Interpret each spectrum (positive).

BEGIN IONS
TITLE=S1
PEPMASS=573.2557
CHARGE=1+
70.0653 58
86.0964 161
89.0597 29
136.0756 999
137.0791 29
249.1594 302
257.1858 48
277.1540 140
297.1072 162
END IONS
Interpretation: Main product ions: 297.1072 C13H17N2O6+, 249.1594 C14H21N2O2+, 136.0756 C8H10NO+, 86.0964 C5H12N+. Ion formula C28H37N4O9+; adduct and structure open. Likely class: Polypeptides. tR 3.0 min.

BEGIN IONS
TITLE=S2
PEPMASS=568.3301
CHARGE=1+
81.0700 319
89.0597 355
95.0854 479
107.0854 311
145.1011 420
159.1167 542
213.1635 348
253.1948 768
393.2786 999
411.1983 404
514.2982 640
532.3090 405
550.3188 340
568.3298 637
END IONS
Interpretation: Peaks explained: 514.2982 C30H44NO4S+, 393.2786 C27H37O2+, 253.1948 C19H25+, 159.1167 C12H15+, 145.1011 C11H13+, 95.0854 C7H11+. Ion formula C30H50NO7S+; adduct and structure open. tR 4.6 min.

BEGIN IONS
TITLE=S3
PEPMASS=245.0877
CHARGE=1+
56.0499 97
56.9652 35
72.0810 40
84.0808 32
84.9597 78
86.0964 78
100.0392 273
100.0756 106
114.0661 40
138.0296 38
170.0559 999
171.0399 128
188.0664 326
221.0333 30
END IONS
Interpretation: Peaks explained: 188.0664 C6H10N3O4+, 171.0399 C6H7N2O4+, 170.0559 C6H8N3O3+, 100.0756 C5H10NO+, 100.0392 C4H6NO2+, 56.0499 C3H6N+. Ion C8H13N4O5+, likely [M+H]+ of C8H12N4O5; structure open. tR 0.6 min.

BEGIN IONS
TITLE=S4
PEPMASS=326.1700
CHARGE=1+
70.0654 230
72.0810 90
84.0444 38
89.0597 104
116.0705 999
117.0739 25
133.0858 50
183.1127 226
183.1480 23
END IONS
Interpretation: Ion formula C15H24N3O5+; adduct and structure open. Likely class: Carboxylic acids and derivatives. tR 2.0 min.
Structure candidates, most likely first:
Glu-Val-Pro, CC(C)C(NC(=O)C(N)CCC(=O)O)C(=O)N1CCCC1C(=O)O as [M+H-H2O]+, p=10%
CC(C)C(NC(=O)C1CCC(=O)N1)C(=O)N1CCCC1C(=O)O as [M+H]+ (in silico), p=7%
something else, p=83%

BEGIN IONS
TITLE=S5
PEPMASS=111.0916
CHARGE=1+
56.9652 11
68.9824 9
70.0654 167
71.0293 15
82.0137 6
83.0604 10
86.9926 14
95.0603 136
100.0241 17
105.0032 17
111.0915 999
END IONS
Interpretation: Fragment formulas: 95.0603 C5H7N2+, 70.0654 C4H8N+. Ion formula C6H11N2+; adduct and structure open. tR 0.4 min.

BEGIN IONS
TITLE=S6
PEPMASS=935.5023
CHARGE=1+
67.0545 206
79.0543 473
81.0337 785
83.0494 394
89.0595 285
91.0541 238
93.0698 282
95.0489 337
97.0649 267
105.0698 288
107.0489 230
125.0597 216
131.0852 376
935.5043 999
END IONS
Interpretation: Ion C40H80NaO22+, likely [2M+Na]+ of C20H40O11; structure open. This ion alone may not settle the call. tR 3.2 min.

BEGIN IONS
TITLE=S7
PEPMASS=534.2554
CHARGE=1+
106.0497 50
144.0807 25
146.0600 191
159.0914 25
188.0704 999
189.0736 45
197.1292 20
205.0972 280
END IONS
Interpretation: Fragments: 205.0972 C11H13N2O2+, 188.0704 C11H10NO2+, 146.0600 C9H8NO+. Ion formula C25H36N5O8+; adduct and structure open. tR 0.9 min.

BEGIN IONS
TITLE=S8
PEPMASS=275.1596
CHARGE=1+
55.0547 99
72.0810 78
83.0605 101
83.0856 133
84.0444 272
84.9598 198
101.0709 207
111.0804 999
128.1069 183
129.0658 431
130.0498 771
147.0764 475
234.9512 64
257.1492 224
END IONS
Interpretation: Ion C12H23N2O5+, likely [M+H]+ of C12H22N2O5; structure open. Likely class: Carboxylic acids and derivatives. tR 1.0 min.
Structure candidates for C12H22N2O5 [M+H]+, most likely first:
N(2)-(3-hydroxy-3-methylhexanoyl)-glutamine, CCCC(C)(O)CC(=O)NC(CCC(N)=O)C(=O)O, p=30%
5-amino-2-(3-hydroxyheptanoylamino)-5-oxopentanoic acid, CCCCC(O)CC(=O)NC(CCC(N)=O)C(=O)O (in silico), p=3%
something else, p=67%

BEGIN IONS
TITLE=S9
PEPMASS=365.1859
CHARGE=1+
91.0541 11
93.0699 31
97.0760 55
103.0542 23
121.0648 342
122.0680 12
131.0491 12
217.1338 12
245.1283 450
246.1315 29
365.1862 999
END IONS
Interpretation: Tentative composition C22H25N2O3+. This ion alone may not settle the call. tR 3.5 min.

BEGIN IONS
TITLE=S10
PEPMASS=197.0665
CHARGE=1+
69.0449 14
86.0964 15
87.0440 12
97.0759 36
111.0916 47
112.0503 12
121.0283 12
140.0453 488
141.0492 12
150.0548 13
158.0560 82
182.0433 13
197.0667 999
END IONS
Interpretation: Main product ions: 158.0560 C5H8N3O3+, 140.0453 C5H6N3O2+, 97.0759 C5H9N2+. Ion formula C7H9N4O3+; adduct and structure open. tR 0.8 min.

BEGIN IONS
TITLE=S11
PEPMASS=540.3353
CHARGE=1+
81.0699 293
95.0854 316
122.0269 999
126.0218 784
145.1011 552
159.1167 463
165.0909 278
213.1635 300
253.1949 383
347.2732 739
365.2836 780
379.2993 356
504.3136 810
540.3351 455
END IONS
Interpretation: Fragment formulas: 504.3136 C29H46NO4S+, 126.0218 C2H8NO3S+, 122.0269 C3H8NO2S+. Tentative composition C29H50NO6S+. tR 4.5 min.

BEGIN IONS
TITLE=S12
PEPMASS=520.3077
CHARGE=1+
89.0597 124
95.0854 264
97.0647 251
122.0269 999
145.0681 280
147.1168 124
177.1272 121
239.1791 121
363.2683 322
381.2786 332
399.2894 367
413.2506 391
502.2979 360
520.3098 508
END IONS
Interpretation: Main product ions: 413.2506 C26H37O2S+, 122.0269 C3H8NO2S+. Tentative composition C29H46NO5S+. tR 4.6 min.

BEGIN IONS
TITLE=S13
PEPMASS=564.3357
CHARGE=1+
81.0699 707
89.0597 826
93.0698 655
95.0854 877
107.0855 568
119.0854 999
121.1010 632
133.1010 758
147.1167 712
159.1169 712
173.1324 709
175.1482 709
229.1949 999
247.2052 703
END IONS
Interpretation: Ion formula C25H51NNaO11+; adduct and structure open. This ion alone may not settle the call. tR 5.7 min.

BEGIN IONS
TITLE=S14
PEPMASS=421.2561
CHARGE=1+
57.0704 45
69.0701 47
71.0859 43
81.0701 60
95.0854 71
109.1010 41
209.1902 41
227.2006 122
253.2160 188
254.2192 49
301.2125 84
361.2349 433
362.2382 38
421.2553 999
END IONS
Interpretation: Fragments: 361.2349 C20H34NaO4+, 301.2125 C18H30NaO2+, 253.2160 C16H29O2+, 227.2006 C14H27O2+, 95.0854 C7H11+, 81.0701 C6H9+. Ion C22H38NaO6+, likely [M+Na]+ of C22H38O6; structure open. tR 7.1 min.

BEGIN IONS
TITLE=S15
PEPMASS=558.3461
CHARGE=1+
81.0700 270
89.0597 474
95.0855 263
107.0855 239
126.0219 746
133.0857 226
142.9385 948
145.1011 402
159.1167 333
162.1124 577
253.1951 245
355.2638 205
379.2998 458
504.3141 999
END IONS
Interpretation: Peaks explained: 504.3141 C29H46NO4S+, 126.0219 C2H8NO3S+. Ion C29H52NO7S+, likely [M+H]+ of C29H51NO7S; structure open. tR 4.5 min.

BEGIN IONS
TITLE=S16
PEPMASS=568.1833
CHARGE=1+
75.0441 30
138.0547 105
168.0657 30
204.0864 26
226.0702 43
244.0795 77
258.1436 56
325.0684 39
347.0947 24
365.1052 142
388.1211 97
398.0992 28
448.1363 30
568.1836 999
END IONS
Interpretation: Main product ions: 388.1211 C14H23NNaO10+, 365.1052 C12H22NaO11+, 138.0547 C7H8NO2+. Ion C20H35NNaO16+, likely [M+Na]+ of C20H35NO16; structure open. tR 0.3 min.

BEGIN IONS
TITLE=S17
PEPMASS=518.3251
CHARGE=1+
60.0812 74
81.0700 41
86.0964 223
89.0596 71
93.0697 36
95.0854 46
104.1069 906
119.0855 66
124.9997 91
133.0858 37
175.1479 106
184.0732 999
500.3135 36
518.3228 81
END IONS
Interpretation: Fragments are those of a lysophosphatidylcholine. Mass fits LPC 18:3, C26H48NO7P, as [M+H]+. tR 5.7 min.

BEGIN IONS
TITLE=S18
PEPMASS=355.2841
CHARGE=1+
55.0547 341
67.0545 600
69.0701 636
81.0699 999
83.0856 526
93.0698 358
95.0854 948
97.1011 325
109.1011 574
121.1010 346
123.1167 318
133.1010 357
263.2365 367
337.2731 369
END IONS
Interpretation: Losses: H2O (water) to 337.2731. C21H38O4, [M+H]+: MG 18:2 or an isomer (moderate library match). tR 5.9 min.

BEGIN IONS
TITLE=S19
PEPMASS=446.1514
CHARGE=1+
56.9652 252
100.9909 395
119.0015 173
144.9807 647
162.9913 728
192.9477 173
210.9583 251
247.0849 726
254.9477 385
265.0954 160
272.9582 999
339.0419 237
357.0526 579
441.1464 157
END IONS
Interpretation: Unknown. tR 4.7 min.

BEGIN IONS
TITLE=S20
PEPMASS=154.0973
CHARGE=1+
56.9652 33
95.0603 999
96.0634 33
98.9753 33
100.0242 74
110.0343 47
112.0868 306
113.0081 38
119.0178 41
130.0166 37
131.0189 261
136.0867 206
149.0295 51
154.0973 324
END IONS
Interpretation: Neutral losses: H2O (water) to 136.0867, C2H2O (ketene) to 112.0868. [M+H]+, C7H11N3O, CC(=O)NCCc1c[nH]cn1, N-Acetylhistamine [level 2]. tR 0.3 min.

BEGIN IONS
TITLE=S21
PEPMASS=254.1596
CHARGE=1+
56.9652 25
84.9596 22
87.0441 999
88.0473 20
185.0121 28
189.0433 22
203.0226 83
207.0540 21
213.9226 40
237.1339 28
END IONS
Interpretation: Ion C10H24NO6+, likely [M+NH4]+ of C10H20O6; structure open. tR 1.8 min.
Structure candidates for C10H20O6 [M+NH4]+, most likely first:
2-[2-[2-(2-hydroxyethoxy)ethoxy]ethoxy]ethyl acetate, CC(=O)OCCOCCOCCOCCO (in silico), p=16%
1,4,7,10,13-pentaoxacyclopentadecan-2-ol, OC1COCCOCCOCCOCCO1, p=4%
something else, p=80%

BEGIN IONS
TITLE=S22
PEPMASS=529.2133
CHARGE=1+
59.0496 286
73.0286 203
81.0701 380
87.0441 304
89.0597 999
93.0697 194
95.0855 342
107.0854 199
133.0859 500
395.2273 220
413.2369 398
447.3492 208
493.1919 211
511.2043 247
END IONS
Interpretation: Main product ions: 413.2369 C18H37O10+, 89.0597 C4H9O2+. Level 4: C21H37O15+. tR 4.6 min.

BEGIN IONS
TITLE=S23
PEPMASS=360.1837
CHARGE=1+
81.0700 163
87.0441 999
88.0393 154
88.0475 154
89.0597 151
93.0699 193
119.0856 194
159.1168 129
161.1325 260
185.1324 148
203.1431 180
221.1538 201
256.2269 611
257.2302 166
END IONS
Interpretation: Fragments: 256.2269 C15H30NO2+, 221.1538 C14H21O2+, 161.1325 C12H17+, 119.0856 C9H11+, 93.0699 C7H9+, 87.0441 C4H7O2+. Ion C17H30NO5S+, likely [M+H]+ of C17H29NO5S; structure open. tR 3.5 min.

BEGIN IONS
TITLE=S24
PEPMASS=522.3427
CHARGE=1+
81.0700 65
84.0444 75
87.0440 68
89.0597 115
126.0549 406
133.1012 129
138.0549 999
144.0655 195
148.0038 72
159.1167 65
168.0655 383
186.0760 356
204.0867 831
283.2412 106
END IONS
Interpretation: Assigned ions: 204.0867 C8H14NO5+, 186.0760 C8H12NO4+, 168.0655 C8H10NO3+, 144.0655 C6H10NO3+, 138.0549 C7H8NO2+, 126.0549 C6H8NO2+. Ion formula C29H48NO7+; adduct and structure open. tR 4.4 min.

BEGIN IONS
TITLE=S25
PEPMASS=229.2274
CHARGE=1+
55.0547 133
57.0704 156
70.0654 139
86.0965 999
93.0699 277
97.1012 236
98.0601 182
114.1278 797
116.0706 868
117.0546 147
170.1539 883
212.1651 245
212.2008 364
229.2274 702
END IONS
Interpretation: Ion C13H29N2O+, likely [M+H]+ of C13H28N2O; structure open. tR 3.7 min.

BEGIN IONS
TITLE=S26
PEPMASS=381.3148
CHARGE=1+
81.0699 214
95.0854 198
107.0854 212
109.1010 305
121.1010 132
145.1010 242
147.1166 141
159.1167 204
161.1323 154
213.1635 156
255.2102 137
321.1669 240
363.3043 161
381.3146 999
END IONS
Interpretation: Fragments: 159.1167 C12H15+, 145.1010 C11H13+, 109.1010 C8H13+, 107.0854 C8H11+, 95.0854 C7H11+, 81.0699 C6H9+. Ion formula C27H41O+; adduct and structure open. tR 5.0 min.

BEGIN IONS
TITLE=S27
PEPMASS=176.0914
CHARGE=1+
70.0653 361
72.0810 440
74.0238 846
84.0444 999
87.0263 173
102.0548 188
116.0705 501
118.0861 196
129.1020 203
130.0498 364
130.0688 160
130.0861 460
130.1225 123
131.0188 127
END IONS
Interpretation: Fragment formulas: 130.0861 C6H12NO2+, 116.0705 C5H10NO2+, 84.0444 C4H6NO+, 74.0238 C2H4NO2+. Ion C7H14NO4+, likely [M+H]+ of C7H13NO4; structure open. tR 0.4 min.

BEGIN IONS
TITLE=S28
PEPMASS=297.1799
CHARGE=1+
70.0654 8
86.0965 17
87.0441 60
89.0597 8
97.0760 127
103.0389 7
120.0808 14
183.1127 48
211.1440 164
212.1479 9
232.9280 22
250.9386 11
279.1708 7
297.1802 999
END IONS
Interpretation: Main product ions: 211.1440 C11H19N2O2+, 183.1127 C9H15N2O2+, 97.0760 C5H9N2+, 87.0441 C4H7O2+. Tentative composition C15H25N2O4+. tR 2.5 min.

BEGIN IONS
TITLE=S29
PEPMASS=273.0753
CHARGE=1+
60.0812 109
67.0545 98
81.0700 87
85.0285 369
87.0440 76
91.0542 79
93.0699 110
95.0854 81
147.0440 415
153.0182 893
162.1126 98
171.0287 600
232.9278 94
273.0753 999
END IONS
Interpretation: Fragment formulas: 171.0287 C7H7O5+, 153.0182 C7H5O4+, 147.0440 C9H7O2+, 85.0285 C4H5O2+. Ion C15H13O5+, likely [M+H]+ of C15H12O5; structure open. tR 3.2 min.
Structure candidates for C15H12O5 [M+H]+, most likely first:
O=C1CC(=O)C(C(=O)C=Cc2ccc(O)cc2)C(=O)C1, p=9%
naringenin, O=C1CC(c2ccc(O)cc2)Oc2cc(O)cc(O)c21, p=8%
Cc1cc(O)c(C(=O)C=Cc2ccc(O)cc2)c(=O)o1, p=7%
something else, p=76%

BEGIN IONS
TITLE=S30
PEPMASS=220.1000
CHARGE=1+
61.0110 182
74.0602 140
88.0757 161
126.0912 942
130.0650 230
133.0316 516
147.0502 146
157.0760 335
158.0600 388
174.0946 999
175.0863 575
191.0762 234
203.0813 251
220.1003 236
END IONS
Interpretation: Peaks explained: 174.0946 C8H16NOS+, 133.0316 C5H9O2S+, 130.0650 C9H8N+, 126.0912 C7H12NO+. Ion C9H18NO3S+, likely [M+H]+ of C9H17NO3S; structure open. tR 0.4 min.
Structure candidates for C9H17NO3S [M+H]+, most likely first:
CSCCC(NC(C)C(C)=O)C(=O)O (in silico), p=10%
2-(2-methylpropanoylamino)-4-methylsulfanylbutanoic acid, CSCCC(NC(=O)C(C)C)C(=O)O (in silico), p=3%
something else, p=87%

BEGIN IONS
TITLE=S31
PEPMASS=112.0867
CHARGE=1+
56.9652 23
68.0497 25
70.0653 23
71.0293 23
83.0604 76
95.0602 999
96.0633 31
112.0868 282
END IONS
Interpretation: Fragments: 95.0602 C5H7N2+, 83.0604 C4H7N2+. Ion formula C5H10N3+; adduct and structure open. Likely class: Organonitrogen compounds. tR 0.4 min.

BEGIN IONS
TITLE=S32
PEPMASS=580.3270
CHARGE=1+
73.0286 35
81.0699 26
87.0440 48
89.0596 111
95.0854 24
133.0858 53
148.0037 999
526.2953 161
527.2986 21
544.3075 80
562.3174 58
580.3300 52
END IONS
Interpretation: Fragments: 562.3174 C29H49NNaO6S+, 87.0440 C4H7O2+. Ion C29H51NNaO7S+, likely [M+Na]+ of C29H51NO7S; structure open. Likely class: Steroids and steroid derivatives. tR 4.5 min.

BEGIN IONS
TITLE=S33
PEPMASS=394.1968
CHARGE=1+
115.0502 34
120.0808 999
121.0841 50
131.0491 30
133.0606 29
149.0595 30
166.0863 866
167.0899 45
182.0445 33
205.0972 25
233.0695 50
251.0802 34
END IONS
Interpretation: Assigned ions: 166.0863 C9H12NO2+, 120.0808 C8H10N+. Ion C19H28N3O6+, likely [M+H]+ of C19H27N3O6; structure open. tR 0.5 min.

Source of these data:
Organism: Homo sapiens
Mass spectrometer: Q Exactive
Study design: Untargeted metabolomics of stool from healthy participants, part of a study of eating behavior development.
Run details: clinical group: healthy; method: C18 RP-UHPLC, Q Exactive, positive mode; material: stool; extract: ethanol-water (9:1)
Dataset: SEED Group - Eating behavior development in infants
Keywords: Metabolomics
